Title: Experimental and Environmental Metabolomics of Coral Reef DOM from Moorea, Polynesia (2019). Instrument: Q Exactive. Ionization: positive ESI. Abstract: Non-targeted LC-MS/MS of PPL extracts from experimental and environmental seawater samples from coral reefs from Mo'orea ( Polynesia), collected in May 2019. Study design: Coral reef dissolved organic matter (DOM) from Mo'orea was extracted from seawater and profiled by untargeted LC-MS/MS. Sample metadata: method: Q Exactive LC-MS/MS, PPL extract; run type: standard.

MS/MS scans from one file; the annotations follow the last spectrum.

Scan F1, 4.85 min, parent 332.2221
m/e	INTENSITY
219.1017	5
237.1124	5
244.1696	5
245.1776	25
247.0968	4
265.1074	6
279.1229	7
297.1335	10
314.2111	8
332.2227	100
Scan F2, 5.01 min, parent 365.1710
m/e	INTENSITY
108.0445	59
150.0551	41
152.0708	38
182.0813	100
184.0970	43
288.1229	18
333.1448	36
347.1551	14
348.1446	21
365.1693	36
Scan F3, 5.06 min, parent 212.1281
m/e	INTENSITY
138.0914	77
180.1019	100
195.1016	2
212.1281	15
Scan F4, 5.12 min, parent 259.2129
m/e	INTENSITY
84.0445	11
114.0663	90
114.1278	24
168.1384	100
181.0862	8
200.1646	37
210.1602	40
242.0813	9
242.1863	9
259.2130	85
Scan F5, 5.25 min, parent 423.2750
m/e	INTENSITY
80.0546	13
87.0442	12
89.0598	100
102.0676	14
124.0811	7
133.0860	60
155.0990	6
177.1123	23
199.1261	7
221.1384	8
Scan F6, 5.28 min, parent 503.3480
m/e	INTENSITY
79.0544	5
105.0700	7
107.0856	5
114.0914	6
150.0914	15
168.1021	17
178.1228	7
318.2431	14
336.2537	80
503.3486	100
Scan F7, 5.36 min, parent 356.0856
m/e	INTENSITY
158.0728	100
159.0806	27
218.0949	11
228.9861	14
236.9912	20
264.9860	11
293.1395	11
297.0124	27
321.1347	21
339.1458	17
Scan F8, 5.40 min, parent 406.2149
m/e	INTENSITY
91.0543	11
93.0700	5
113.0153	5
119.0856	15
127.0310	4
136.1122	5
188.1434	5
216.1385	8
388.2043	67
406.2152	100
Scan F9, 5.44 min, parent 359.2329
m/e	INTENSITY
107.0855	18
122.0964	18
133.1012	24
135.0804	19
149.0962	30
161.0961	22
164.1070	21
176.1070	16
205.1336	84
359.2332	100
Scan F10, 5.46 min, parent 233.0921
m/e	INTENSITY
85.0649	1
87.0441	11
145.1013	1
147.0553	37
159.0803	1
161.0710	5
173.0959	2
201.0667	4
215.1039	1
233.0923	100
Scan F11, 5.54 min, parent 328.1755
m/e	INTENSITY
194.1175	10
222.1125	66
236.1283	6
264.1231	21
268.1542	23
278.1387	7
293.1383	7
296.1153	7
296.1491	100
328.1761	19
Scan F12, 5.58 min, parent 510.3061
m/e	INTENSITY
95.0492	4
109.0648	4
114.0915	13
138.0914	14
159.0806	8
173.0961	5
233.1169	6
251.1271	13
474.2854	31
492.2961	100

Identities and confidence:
F1 (332.2221): Composition C20H30NO3+; not identified further. Estimated probability 0.97.
Peak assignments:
  332.2227: precursor
  314.2111: C20H28NO2+ (H2O lost)
  245.1776: C16H23NO+•
  244.1696: C16H22NO+ (C4H8O2 lost)
  219.1017: C13H15O3+
F2 (365.1710): Level 4: C18H24N2O6 | [M+H]+.
Peak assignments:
  365.1693: precursor
  348.1446: C18H22NO6+ (NH3 lost)
  333.1448: C17H21N2O5+ (CH4O lost)
  288.1229: C16H18NO4+ (C2H7NO2 lost)
  184.0970: C9H14NO3+
  182.0813: C9H12NO3+
  152.0708: C8H10NO2+
  150.0551: C8H8NO2+
  108.0445: C6H6NO+
F3 (212.1281): Ion C11H18NO3+, likely [M+H]+ of C11H17NO3; structure open.
Peak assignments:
  212.1281: precursor
  180.1019: C10H14NO2+ (CH4O lost)
  138.0914: C8H12NO+ (C3H6O2 lost)
F4 (259.2129): Ion C12H27N4O2+, likely [M+H]+ of C12H26N4O2; structure open. Estimated probability 0.80.
Peak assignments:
  259.2130: precursor
  242.1863: C12H24N3O2+ (NH3 lost)
  210.1602: C11H20N3O+ (CH7NO lost)
  200.1646: C11H22NO2+ (CH5N3 lost)
  168.1384: C10H18NO+ (C2H9N3O lost)
  114.1278: C7H16N+
  114.0663: C4H8N3O+
  84.0445: C4H6NO+
F5 (423.2750): No confident match or formula.
F6 (503.3480): Composition C29H47N2O5+; not identified further. Estimated probability 0.97.
Peak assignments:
  503.3486: precursor
  336.2537: C20H34NO3+
  318.2431: C20H32NO2+
  178.1228: C11H16NO+
  168.1021: C9H14NO2+
  150.0914: C9H12NO+
  114.0914: C6H12NO+
  107.0856: C8H11+
  105.0700: C8H9+
  79.0544: C6H7+
F7 (356.0856): Unassigned.
F8 (406.2149): Ion C23H33ClNO3+, likely [M+H]+ of C23H32ClNO3; structure open. Estimated probability 0.91.
Peak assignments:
  406.2152: precursor
  388.2043: C23H31ClNO2+ (H2O lost)
  216.1385: C14H18NO+
  188.1434: C13H18N+
  136.1122: C9H14N+
  127.0310: C7H8Cl+
  119.0856: C9H11+
  113.0153: C6H6Cl+
  93.0700: C7H9+
  91.0543: C7H7+
Chance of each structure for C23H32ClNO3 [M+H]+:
  halichlorine, CC1C=CC(O)C=C(Cl)CCOC(=O)C2=CCC3CCCC4(CCCC14)N3C2 0.19
  something else 0.81
F9 (359.2329): Composition C21H31N2O3+; not identified further. Estimated probability 0.93.
Peak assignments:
  359.2332: precursor
  205.1336: C12H17N2O+
  176.1070: C11H14NO+
  164.1070: C10H14NO+
  161.0961: C11H13O+
  149.0962: C10H13O+
  135.0804: C9H11O+
  133.1012: C10H13+
  122.0964: C8H12N+
  107.0855: C8H11+
F10 (233.0921): Ion C12H13N2O3+, likely [M+H]+ of C12H12N2O3; structure open.
Peak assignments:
  233.0923: precursor
  201.0667: C11H9N2O2+ (CH4O lost)
  161.0710: C9H9N2O+ (C3H4O2 lost)
  147.0553: C8H7N2O+ (C4H6O2 lost)
  87.0441: C4H7O2+
Chance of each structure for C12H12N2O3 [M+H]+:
  methyl 3-(4-oxoquinazolin-3-yl)propanoate, COC(=O)CCn1cnc2ccccc2c1=O 0.23
  something else 0.77
F11 (328.1755): Composition C16H26NO6+; not identified further. Estimated probability 1.00.
Peak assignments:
  328.1761: precursor
  296.1491: C15H22NO5+ (CH4O lost)
  293.1383: C16H21O5+ (H2O + NH3 lost)
  278.1387: C15H20NO4+ (CH6O2 lost)
  268.1542: C14H22NO4+ (C2H4O2 lost)
  264.1231: C14H18NO4+ (C2H8O2 lost)
  236.1283: C13H18NO3+ (C3H8O3 lost)
  222.1125: C12H16NO3+
  194.1175: C11H16NO2+
F12 (510.3061): Composition C27H44NO8+; not identified further. Estimated probability 1.00.
Peak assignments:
  492.2961: C27H42NO7+ (H2O lost)
  474.2854: C27H40NO6+ (2 H2O lost)
  251.1271: C14H19O4+
  233.1169: C14H17O3+
  173.0961: C12H13O+
  159.0806: C11H11O+
  138.0914: C8H12NO+
  114.0915: C6H12NO+
  109.0648: C7H9O+
  95.0492: C6H7O+
